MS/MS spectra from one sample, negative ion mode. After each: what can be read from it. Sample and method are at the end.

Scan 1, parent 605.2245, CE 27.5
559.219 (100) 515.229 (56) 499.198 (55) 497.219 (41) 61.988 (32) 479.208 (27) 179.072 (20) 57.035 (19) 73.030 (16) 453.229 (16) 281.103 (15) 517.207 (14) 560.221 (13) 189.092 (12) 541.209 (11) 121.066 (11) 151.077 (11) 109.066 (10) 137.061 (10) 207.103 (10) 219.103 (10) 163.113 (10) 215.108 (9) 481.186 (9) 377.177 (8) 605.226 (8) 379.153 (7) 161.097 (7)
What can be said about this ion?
The ion is C30H37O13-. (p = 1.00).
Annotated peaks: 57.035 C3H5O- | 73.030 C3H5O2- | 109.066 C7H9O- | 121.066 C8H9O- | 137.061 C8H9O2- | 151.077 C9H11O2- | 161.097 C11H13O- | 163.113 C11H15O- | 179.072 C10H11O3- | 189.092 C12H13O2- | 207.103 C12H15O3- | 215.108 C14H15O2- | 219.103 C13H15O3- | 281.103 C14H17O6- | 377.177 C24H25O4- | 453.229 C27H33O6- | 479.208 C28H31O7- | 497.219 C28H33O8- | 499.198 C27H31O9- | 515.229 C28H35O9- | 517.207 C27H33O10- | 541.209 C29H33O10- | 559.219 C29H35O11- | 605.226 C30H37O13- precursor

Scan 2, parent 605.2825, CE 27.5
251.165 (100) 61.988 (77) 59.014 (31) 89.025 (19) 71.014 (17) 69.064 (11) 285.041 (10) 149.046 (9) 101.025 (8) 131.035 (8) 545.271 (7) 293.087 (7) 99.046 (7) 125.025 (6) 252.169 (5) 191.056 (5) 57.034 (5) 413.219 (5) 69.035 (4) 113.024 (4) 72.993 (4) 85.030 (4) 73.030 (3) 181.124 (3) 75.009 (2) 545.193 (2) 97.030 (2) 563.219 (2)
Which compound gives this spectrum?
The ion is C28H45O14-. (p = 0.92).
Annotated peaks: 57.034 C3H5O- | 59.014 C2H3O2- | 71.014 C3H3O2- | 89.025 C3H5O3- | 99.046 C5H7O2- | 101.025 C4H5O3- | 125.025 C6H5O3- | 131.035 C5H7O4- | 149.046 C5H9O5- | 191.056 C7H11O6- | 251.165 C15H23O3- | 285.041 C15H9O6- | 413.219 C21H33O8-

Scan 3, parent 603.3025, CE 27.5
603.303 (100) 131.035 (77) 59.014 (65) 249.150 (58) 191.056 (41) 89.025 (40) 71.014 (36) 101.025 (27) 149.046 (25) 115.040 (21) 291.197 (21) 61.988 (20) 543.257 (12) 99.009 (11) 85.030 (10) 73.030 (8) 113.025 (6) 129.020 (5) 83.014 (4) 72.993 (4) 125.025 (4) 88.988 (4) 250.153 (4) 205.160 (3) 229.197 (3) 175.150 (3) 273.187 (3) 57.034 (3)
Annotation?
Tentative composition C29H47O13-. (p = 0.90).
Annotated peaks: 59.014 C2H3O2- | 71.014 C3H3O2- | 72.993 C2HO3- | 73.030 C3H5O2- | 83.014 C4H3O2- | 85.030 C4H5O2- | 88.988 C2HO4- | 89.025 C3H5O3- | 99.009 C4H3O3- | 101.025 C4H5O3- | 113.025 C5H5O3- | 115.040 C5H7O3- | 125.025 C6H5O3- | 129.020 C5H5O4- | 131.035 C5H7O4- | 149.046 C5H9O5- | 191.056 C7H11O6- | 205.160 C14H21O- | 229.197 C17H25- | 249.150 C15H21O3- | 291.197 C18H27O3- | 603.303 C29H47O13- precursor

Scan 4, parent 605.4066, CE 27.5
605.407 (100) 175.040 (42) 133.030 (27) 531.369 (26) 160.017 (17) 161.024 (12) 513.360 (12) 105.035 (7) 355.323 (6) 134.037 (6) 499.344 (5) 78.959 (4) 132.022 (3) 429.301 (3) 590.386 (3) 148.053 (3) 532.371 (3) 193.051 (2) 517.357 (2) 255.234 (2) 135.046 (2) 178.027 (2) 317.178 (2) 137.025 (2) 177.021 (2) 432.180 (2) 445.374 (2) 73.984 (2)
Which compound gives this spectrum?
The ion is C35H57O8-. (p = 1.00).
Annotated peaks: 105.035 C7H5O- | 133.030 C8H5O2- | 134.037 C8H6O2-• | 135.046 C8H7O2- | 137.025 C7H5O3- | 161.024 C9H5O3- | 175.040 C10H7O3- | 193.051 C10H9O4- | 255.234 C16H31O2- | 355.323 C22H43O3- | 429.301 C27H41O4- | 499.344 C31H47O5- | 513.360 C32H49O5- | 531.369 C32H51O6- | 605.407 C35H57O8- precursor

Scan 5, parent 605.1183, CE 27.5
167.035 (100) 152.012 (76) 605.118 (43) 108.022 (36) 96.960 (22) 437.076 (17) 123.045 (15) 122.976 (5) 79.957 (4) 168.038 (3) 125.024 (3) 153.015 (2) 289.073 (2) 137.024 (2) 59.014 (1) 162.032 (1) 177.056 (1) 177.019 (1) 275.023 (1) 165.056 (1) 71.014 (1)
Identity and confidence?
Ion C24H29O16S-, likely [M-H]- of C24H30O16S; structure open. (p = 0.99).
Ranked candidates for C24H30O16S [M-H]-: COc1cc(C(=O)OCC23C4OC5(OS(=O)(=O)O)CC(C)(O4)C2(OC2OC(CO)C(O)C(O)C2O)CC53)ccc1O (in silico), p=0.11 | COc1cc(C(=O)O)ccc1OC(COS(=O)(=O)O)C(O)c1ccc(OC2OC(CO)C(O)C(O)C2O)c(OC)c1 (in silico), p=0.03 | none of these, p=0.86
Annotated peaks: 96.960 HO4S- | 108.022 C6H4O2-• | 122.976 C2H3O4S- | 123.045 C7H7O2- | 152.012 C7H4O4-• | 167.035 C8H7O4- | 437.076 C16H21O12S- | 605.118 C24H29O16S- precursor

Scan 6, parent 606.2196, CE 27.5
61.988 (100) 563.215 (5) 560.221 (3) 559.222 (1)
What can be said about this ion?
The ion is C29H36NO13-. (p = 0.93).
Annotated peaks: 563.215 C28H35O12-

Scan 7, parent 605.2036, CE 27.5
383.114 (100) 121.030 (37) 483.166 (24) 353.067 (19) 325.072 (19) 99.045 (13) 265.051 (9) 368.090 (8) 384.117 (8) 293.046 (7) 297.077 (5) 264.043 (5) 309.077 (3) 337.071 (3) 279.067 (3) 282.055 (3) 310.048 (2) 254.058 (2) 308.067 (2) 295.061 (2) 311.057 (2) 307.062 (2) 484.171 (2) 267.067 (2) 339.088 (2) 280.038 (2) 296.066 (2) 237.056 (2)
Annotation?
The ion is C33H33O11-. Class: Tannins. (p = 1.00).
Annotated peaks: 99.045 C5H7O2- | 121.030 C7H5O2- | 265.051 C16H9O4- | 293.046 C17H9O5- | 297.077 C17H13O5- | 325.072 C18H13O6- | 353.067 C19H13O7- | 383.114 C21H19O7- | 483.166 C26H27O9-

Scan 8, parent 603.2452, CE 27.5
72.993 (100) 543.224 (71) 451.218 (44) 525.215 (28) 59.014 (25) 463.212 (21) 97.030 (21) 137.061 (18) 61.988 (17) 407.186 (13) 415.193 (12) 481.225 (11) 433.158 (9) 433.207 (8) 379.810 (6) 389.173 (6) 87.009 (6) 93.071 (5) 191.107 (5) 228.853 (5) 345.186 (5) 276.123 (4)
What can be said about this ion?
The ion is C31H39O12-. (p = 0.99).
Annotated peaks: 59.014 C2H3O2- | 72.993 C2HO3- | 87.009 C3H3O3- | 93.071 C7H9- | 97.030 C5H5O2- | 137.061 C8H9O2- | 345.186 C24H25O2- | 407.186 C25H27O5- | 433.207 C20H33O10- | 463.212 C28H31O6- | 481.225 C28H33O7- | 525.215 C29H33O9- | 543.224 C29H35O10-

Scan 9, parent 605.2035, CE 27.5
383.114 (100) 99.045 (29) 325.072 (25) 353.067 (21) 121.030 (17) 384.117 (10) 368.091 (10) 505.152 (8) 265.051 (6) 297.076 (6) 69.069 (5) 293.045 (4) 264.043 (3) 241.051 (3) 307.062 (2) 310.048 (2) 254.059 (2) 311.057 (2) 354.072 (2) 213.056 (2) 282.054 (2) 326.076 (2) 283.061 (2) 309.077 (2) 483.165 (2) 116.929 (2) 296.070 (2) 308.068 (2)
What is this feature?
Ion C33H33O11-, likely [M-H]- of C33H34O11; structure open. (p = 0.99).
Annotated peaks: 99.045 C5H7O2- | 121.030 C7H5O2- | 265.051 C16H9O4- | 293.045 C17H9O5- | 325.072 C18H13O6- | 353.067 C19H13O7- | 383.114 C21H19O7- | 505.152 C28H25O9-

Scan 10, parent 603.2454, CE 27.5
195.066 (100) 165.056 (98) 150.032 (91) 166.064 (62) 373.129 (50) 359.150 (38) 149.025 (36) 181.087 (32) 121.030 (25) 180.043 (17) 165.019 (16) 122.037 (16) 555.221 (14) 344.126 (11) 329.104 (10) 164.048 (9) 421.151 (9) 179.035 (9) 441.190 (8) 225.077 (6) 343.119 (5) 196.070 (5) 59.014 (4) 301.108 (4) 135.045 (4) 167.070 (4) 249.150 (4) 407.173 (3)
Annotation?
Ion C31H39O12-, likely [M-H]- of C31H40O12; structure open. Class: Dibenzylbutane lignans. (p = 0.98).
Ranked candidates for C31H40O12 [M-H]-: COc1cc(C(O)C(CO)Oc2ccc(C(O)C(CO)Oc3c(OC)cc(CCCO)cc3OC)cc2OC)ccc1O, p=0.18 | COc1cc(C(O)C(CO)Oc2c(OC)cc(C(O)C(CO)Oc3ccc(CCCO)cc3OC)cc2OC)ccc1O (in silico), p=0.11 | none of these, p=0.71
Annotated peaks: 59.014 C2H3O2- | 121.030 C7H5O2- | 122.037 C7H6O2-• | 149.025 C8H5O3- | 150.032 C8H6O3-• | 165.019 C8H5O4- | 165.056 C9H9O3- | 166.064 C9H10O3-• | 179.035 C9H7O4- | 180.043 C9H8O4-• | 181.087 C10H13O3- | 195.066 C10H11O4- | 225.077 C11H13O5- | 301.108 C17H17O5- | 329.104 C18H17O6- | 343.119 C19H19O6- | 344.126 C19H20O6-• | 359.150 C20H23O6- | 373.129 C20H21O7- | 421.151 C21H25O9-

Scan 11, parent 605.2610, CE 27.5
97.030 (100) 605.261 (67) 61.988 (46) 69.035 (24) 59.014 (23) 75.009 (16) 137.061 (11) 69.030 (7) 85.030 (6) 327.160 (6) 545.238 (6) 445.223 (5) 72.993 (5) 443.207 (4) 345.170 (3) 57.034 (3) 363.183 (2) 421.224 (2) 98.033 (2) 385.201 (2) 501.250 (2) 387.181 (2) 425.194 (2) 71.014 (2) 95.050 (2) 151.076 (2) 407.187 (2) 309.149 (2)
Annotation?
The ion is C31H41O12-. (p = 0.91).
Annotated peaks: 59.014 C2H3O2- | 69.035 C4H5O- | 72.993 C2HO3- | 75.009 C2H3O3- | 85.030 C4H5O2- | 97.030 C5H5O2- | 137.061 C8H9O2- | 327.160 C20H23O4- | 445.223 C25H33O7- | 605.261 C31H41O12- precursor

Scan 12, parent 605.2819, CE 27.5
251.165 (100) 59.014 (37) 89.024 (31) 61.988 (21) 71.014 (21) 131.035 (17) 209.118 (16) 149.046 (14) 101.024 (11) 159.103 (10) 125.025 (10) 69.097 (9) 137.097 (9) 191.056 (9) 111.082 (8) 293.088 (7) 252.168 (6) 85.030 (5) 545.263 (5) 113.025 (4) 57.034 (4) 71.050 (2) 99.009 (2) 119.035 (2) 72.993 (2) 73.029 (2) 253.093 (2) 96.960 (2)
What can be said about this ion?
The ion is C28H45O14-. (p = 0.92).
Annotated peaks: 59.014 C2H3O2- | 71.014 C3H3O2- | 85.030 C4H5O2- | 89.024 C3H5O3- | 101.024 C4H5O3- | 111.082 C7H11O- | 113.025 C5H5O3- | 125.025 C6H5O3- | 131.035 C5H7O4- | 137.097 C9H13O- | 149.046 C5H9O5- | 159.103 C8H15O3- | 191.056 C7H11O6- | 209.118 C12H17O3- | 251.165 C15H23O3- | 293.088 C11H17O9- | 545.263 C26H41O12-

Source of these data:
Source given for the study: Schisandra chinensis
Acquired on: Q Exactive
Project: Reference metabolome of Schisandra chinensis, several tissues, redundant spectra removed
